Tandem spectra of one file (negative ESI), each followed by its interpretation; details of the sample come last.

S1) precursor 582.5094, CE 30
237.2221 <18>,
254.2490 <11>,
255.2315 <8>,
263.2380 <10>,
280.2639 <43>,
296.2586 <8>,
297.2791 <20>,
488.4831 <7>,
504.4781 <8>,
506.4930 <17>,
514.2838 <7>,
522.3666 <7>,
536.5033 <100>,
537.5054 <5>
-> Composition C35H68NO5-; not identified further. Class: Sphingolipids. Observed at 414 s.
Peak assignments: 237.2221 C16H29O-; 254.2490 C16H32NO-; 255.2315 C16H31O2-; 263.2380 C18H31O-; 280.2639 C18H34NO-; 296.2586 C18H34NO2-; 297.2791 C19H37O2-; 488.4831 C33H62NO- (C2H6O4 lost); 504.4781 C33H62NO2- (C2H6O3 lost); 506.4930 C33H64NO2- (C2H4O3 lost); 536.5033 C34H66NO3- (CH2O2 lost)

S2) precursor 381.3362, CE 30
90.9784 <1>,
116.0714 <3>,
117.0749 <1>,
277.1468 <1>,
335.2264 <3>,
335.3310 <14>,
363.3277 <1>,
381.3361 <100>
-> Composition C24H45O3-; not identified further. Class: Fatty Acyls. Observed at 422 s.
Peak assignments: 335.3310 C23H43O- (CH2O2 lost); 381.3361 precursor

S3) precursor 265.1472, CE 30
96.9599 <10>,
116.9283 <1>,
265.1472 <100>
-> Dodecyl sulfate, CCCCCCCCCCCCOS(=O)(=O)O or a close isomer (C12H26O4S, [M-H]-). Class: Organic sulfuric acids and derivatives. Observed at 422 s.
Structure candidates for C12H26O4S [M-H]-, most likely first: 0.91 Dodecyl sulfate, CCCCCCCCCCCCOS(=O)(=O)O; 0.09 something else
Peak assignments: 96.9599 HO4S-; 265.1472 precursor

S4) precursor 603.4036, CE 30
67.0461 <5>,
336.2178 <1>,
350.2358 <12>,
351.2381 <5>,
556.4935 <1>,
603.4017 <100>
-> Unknown. Observed at 417 s.

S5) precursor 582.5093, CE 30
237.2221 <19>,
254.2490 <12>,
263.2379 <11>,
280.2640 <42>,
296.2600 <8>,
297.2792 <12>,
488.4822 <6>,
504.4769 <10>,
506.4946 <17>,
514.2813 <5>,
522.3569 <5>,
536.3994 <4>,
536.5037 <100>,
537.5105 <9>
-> Composition C35H68NO5-; not identified further. Class: Sphingolipids. Observed at 418 s.
Peak assignments: 237.2221 C16H29O-; 254.2490 C16H32NO-; 263.2379 C18H31O-; 280.2640 C18H34NO-; 297.2792 C19H37O2-; 488.4822 C33H62NO- (C2H6O4 lost); 504.4769 C33H62NO2- (C2H6O3 lost); 536.5037 C34H66NO3- (CH2O2 lost)

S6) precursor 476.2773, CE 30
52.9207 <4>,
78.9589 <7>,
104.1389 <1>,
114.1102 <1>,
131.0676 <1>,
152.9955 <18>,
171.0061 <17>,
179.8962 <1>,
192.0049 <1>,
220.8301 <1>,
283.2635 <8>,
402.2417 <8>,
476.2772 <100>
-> Composition C23H43NO7P-; not identified further. Class: Glycerophospholipids. Observed at 419 s.
Peak assignments: 78.9589 O3P-; 152.9955 C3H6O5P-; 171.0061 C3H8O6P-; 283.2635 C18H35O2-; 402.2417 C20H37NO5P- (C3H6O2 lost); 476.2772 precursor

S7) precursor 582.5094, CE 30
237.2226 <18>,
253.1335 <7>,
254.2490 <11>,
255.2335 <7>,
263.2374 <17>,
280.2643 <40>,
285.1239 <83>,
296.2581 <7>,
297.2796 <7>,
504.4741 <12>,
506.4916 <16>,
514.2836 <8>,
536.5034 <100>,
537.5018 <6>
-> Composition C35H68NO5-; not identified further. Class: Sphingolipids. Observed at 427 s.
Peak assignments: 237.2226 C16H29O-; 254.2490 C16H32NO-; 263.2374 C18H31O-; 280.2643 C18H34NO-; 296.2581 C18H34NO2-; 297.2796 C19H37O2-; 506.4916 C33H64NO2- (C2H4O3 lost); 536.5034 C34H66NO3- (CH2O2 lost)

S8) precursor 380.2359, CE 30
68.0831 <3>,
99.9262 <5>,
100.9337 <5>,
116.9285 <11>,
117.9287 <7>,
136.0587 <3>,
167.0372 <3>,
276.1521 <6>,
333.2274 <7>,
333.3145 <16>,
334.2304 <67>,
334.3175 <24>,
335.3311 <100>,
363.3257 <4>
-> No confident match or formula. Observed at 428 s.

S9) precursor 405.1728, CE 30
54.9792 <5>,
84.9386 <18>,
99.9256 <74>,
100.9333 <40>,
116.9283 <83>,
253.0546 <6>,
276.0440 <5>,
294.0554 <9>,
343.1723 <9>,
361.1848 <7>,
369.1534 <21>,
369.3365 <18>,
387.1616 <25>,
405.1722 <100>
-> Unassigned. Observed at 421 s.

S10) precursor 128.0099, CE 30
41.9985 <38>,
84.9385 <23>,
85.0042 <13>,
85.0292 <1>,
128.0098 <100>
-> Composition C3H2N3O3-; not identified further. Observed at 427 s.
Peak assignments: 41.9985 CNO- (C2H2N2O2 lost); 85.0042 C2HN2O2- (HNCO lost); 128.0098 precursor

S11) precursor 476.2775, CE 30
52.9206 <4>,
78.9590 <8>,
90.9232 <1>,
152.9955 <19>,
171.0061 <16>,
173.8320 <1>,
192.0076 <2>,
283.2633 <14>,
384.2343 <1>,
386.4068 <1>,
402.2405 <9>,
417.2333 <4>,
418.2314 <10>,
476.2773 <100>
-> Composition C23H43NO7P-; not identified further. Class: Glycerophospholipids. Observed at 428 s.
Peak assignments: 78.9590 O3P-; 152.9955 C3H6O5P-; 171.0061 C3H8O6P-; 283.2633 C18H35O2-; 402.2405 C20H37NO5P- (C3H6O2 lost); 476.2773 precursor

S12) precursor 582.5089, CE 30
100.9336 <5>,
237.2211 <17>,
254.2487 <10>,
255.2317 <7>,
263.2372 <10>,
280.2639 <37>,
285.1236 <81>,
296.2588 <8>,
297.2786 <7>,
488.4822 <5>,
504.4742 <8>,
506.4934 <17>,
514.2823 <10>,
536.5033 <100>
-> Composition C35H68NO5-; not identified further. Class: Sphingolipids. Observed at 423 s.
Peak assignments: 237.2211 C16H29O-; 254.2487 C16H32NO-; 255.2317 C16H31O2-; 263.2372 C18H31O-; 280.2639 C18H34NO-; 296.2588 C18H34NO2-; 297.2786 C19H37O2-; 488.4822 C33H62NO- (C2H6O4 lost); 506.4934 C33H64NO2- (C2H4O3 lost); 536.5033 C34H66NO3- (CH2O2 lost)

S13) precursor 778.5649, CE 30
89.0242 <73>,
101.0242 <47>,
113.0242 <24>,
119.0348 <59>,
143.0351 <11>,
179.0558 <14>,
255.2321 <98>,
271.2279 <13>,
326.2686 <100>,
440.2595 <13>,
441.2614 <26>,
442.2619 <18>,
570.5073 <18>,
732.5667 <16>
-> Likely formula C40H79NO10 ([M+HCOO]-, ion C41H80NO12-). Observed at 424 s.
Peak assignments: 89.0242 C3H5O3-; 101.0242 C4H5O3-; 113.0242 C5H5O3-; 119.0348 C4H7O4-; 143.0351 C6H7O4-; 179.0558 C6H11O6-; 255.2321 C16H31O2-; 271.2279 C16H31O3-; 326.2686 C19H36NO3-; 570.5073 C34H68NO5-

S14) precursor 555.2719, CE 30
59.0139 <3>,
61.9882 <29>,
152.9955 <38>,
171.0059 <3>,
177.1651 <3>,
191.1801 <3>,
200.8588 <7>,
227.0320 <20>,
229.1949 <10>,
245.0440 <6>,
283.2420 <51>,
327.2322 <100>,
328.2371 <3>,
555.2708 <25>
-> lysophosphatidylglycerol; LPG 22:6; C28H45O9P; [M-H]-. Double-bond position and branching are not determined. Observed at 423 s.
Peak assignments: 152.9955 C3H6O5P-; 227.0320 C6H12O7P-; 229.1949 C17H25-; 283.2420 C21H31-; 327.2322 C22H31O2-; 555.2708 precursor

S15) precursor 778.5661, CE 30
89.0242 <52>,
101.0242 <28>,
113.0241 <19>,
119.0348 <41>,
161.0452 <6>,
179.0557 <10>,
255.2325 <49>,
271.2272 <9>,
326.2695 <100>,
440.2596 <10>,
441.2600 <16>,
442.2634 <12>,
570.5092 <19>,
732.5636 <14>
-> Composition C41H80NO12-; not identified further. Observed at 418 s.
Peak assignments: 89.0242 C3H5O3-; 101.0242 C4H5O3-; 113.0241 C5H5O3-; 119.0348 C4H7O4-; 161.0452 C6H9O5-; 179.0557 C6H11O6-; 255.2325 C16H31O2-; 271.2272 C16H31O3-; 326.2695 C19H36NO3-; 570.5092 C34H68NO5-

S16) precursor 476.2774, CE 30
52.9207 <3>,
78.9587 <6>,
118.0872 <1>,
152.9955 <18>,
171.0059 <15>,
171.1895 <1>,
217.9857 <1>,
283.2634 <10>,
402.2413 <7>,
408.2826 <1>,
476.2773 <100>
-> Composition C23H43NO7P-; not identified further. Class: Glycerophospholipids. Observed at 423 s.
Peak assignments: 78.9587 O3P-; 118.0872 C5H12NO2-; 152.9955 C3H6O5P-; 171.0059 C3H8O6P-; 217.9857 C6H5NO6P-; 283.2634 C18H35O2-; 402.2413 C20H37NO5P- (C3H6O2 lost); 476.2773 precursor

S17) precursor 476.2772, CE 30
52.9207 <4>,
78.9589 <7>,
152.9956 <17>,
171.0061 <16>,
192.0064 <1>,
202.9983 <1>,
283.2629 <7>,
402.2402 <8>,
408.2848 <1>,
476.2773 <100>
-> Composition C23H43NO7P-; not identified further. Class: Glycerophospholipids. Observed at 415 s.
Peak assignments: 78.9589 O3P-; 152.9956 C3H6O5P-; 171.0061 C3H8O6P-; 283.2629 C18H35O2-; 402.2402 C20H37NO5P- (C3H6O2 lost); 476.2773 precursor

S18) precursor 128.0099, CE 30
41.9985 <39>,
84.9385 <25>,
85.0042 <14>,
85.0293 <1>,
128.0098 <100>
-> Composition C3H2N3O3-; not identified further. Observed at 423 s.
Peak assignments: 41.9985 CNO- (C2H2N2O2 lost); 85.0042 C2HN2O2- (HNCO lost); 128.0098 precursor

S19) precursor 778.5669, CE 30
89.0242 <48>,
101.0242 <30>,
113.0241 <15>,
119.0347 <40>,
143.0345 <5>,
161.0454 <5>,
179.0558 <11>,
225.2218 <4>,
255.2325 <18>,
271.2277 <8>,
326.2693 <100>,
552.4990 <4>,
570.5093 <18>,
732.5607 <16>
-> Composition C41H80NO12-; not identified further. Observed at 414 s.
Peak assignments: 89.0242 C3H5O3-; 101.0242 C4H5O3-; 113.0241 C5H5O3-; 119.0347 C4H7O4-; 143.0345 C6H7O4-; 161.0454 C6H9O5-; 179.0558 C6H11O6-; 225.2218 C15H29O-; 255.2325 C16H31O2-; 271.2277 C16H31O3-; 326.2693 C19H36NO3-; 570.5093 C34H68NO5-; 732.5607 C40H78NO10- (CH2O2 lost)

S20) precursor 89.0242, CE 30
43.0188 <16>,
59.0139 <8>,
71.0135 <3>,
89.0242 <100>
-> Composition C3H5O3-; not identified further. Possibly formed in the source. Observed at 425 s.
Peak assignments: 43.0188 C2H3O- (CH2O2 lost); 59.0139 C2H3O2- (CH2O lost); 71.0135 C3H3O2- (H2O lost); 89.0242 precursor

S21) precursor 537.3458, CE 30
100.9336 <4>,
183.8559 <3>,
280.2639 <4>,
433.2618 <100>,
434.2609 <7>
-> No confident match or formula. Observed at 420 s.

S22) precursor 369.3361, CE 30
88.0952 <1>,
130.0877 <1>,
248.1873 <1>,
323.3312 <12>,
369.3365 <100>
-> Composition C23H45O3-; not identified further. Class: Fatty Acyls. Observed at 426 s.
Peak assignments: 323.3312 C22H43O- (CH2O2 lost); 369.3365 precursor

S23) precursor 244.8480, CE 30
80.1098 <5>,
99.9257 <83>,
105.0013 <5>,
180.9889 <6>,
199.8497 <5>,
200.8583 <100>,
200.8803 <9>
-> Unassigned. Observed at 425 s.

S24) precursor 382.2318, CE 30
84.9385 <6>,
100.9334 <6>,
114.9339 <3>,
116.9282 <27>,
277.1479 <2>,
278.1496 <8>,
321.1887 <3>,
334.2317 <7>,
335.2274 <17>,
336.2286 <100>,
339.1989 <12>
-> Not annotated. Observed at 414 s.

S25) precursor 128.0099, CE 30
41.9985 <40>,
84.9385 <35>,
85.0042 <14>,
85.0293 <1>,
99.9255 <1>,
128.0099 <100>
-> Composition C3H2N3O3-; not identified further. Observed at 415 s.
Peak assignments: 41.9985 CNO- (C2H2N2O2 lost); 85.0042 C2HN2O2- (HNCO lost); 128.0099 precursor

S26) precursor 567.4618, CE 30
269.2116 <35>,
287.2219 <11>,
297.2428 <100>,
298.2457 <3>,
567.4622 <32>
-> Composition C34H63O6-; not identified further. Observed at 424 s.
Peak assignments: 269.2116 C16H29O3-; 287.2219 C16H31O4-; 297.2428 C18H33O3-; 567.4622 precursor

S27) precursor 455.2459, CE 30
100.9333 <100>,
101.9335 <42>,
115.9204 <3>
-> No annotation. Observed at 421 s.

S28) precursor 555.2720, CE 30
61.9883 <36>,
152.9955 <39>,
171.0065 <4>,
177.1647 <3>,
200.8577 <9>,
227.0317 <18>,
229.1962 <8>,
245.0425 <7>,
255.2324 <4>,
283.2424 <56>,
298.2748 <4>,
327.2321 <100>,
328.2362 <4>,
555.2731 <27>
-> [M-H]- of LPG 22:6, C28H45O9P (rule-based lipid annotation). Observed at 419 s.
Peak assignments: 152.9955 C3H6O5P-; 171.0065 C3H8O6P-; 227.0317 C6H12O7P-; 229.1962 C17H25-; 245.0425 C6H14O8P-; 255.2324 C16H31O2-; 283.2424 C21H31-; 327.2321 C22H31O2-; 555.2731 precursor

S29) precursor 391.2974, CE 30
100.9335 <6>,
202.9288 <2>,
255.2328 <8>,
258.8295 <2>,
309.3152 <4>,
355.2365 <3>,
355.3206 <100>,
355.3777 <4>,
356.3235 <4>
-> Likely formula C22H44O3 ([M+Cl]-, ion C22H44ClO3-). Class: Fatty Acyls. Observed at 422 s.
Structure candidates for C22H44O3 [M+Cl]-, most likely first: 0.11 9-hydroxydocosanoic acid, CCCCCCCCCCCCCC(O)CCCCCCCC(=O)O; 0.09 14-hydroxydocosanoic acid, CCCCCCCCC(O)CCCCCCCCCCCCC(=O)O; 0.06 7-hydroxydocosanoic acid, CCCCCCCCCCCCCCCC(O)CCCCCC(=O)O; 0.06 16-hydroxydocosanoic acid, CCCCCCC(O)CCCCCCCCCCCCCCC(=O)O; 0.68 something else
Peak assignments: 255.2328 C16H31O2-; 355.3206 C22H43O3- (HCl lost)

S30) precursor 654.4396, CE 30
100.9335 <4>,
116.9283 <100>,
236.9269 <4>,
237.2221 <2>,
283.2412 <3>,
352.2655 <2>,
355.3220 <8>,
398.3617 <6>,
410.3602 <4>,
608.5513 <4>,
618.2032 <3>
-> Unknown. Observed at 420 s.

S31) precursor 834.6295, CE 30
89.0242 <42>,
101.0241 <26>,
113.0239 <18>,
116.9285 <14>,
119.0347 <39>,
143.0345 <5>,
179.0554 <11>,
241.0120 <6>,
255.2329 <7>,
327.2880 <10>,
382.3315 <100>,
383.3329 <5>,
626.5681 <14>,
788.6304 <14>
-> Likely formula C44H87NO10 ([M+HCOO]-, ion C45H88NO12-). Class: Fatty Acyls. Observed at 417 s.
Peak assignments: 89.0242 C3H5O3-; 101.0241 C4H5O3-; 113.0239 C5H5O3-; 119.0347 C4H7O4-; 143.0345 C6H7O4-; 179.0554 C6H11O6-; 255.2329 C16H31O2-; 382.3315 C23H44NO3-

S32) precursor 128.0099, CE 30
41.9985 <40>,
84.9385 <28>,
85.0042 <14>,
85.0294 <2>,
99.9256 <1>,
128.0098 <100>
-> Composition C3H2N3O3-; not identified further. Observed at 419 s.
Peak assignments: 41.9985 CNO- (C2H2N2O2 lost); 85.0042 C2HN2O2- (HNCO lost); 128.0098 precursor

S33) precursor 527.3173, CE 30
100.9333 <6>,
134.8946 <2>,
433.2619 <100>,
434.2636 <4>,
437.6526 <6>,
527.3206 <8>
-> Unknown. Observed at 424 s.

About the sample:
Organism: Mus musculus
Acquired on: Thermo Orbitrap Exploris 120
Preparation in this study: Ileal contents extracted with 80% methanol-water by vortex and ultrasonication at low temperature; ACQUITY UPLC HSS T3 column; Thermo Orbitrap Exploris 120, DDA, positive and negative HESI modes; QC injected periodically.
Treatment: sodium fluoride (gavage)
Dose: 12 mg/kg
Material: ileal contents
Extract: 80% methanol-water
Strain: C57BL/6J
Time: 8 weeks
Study: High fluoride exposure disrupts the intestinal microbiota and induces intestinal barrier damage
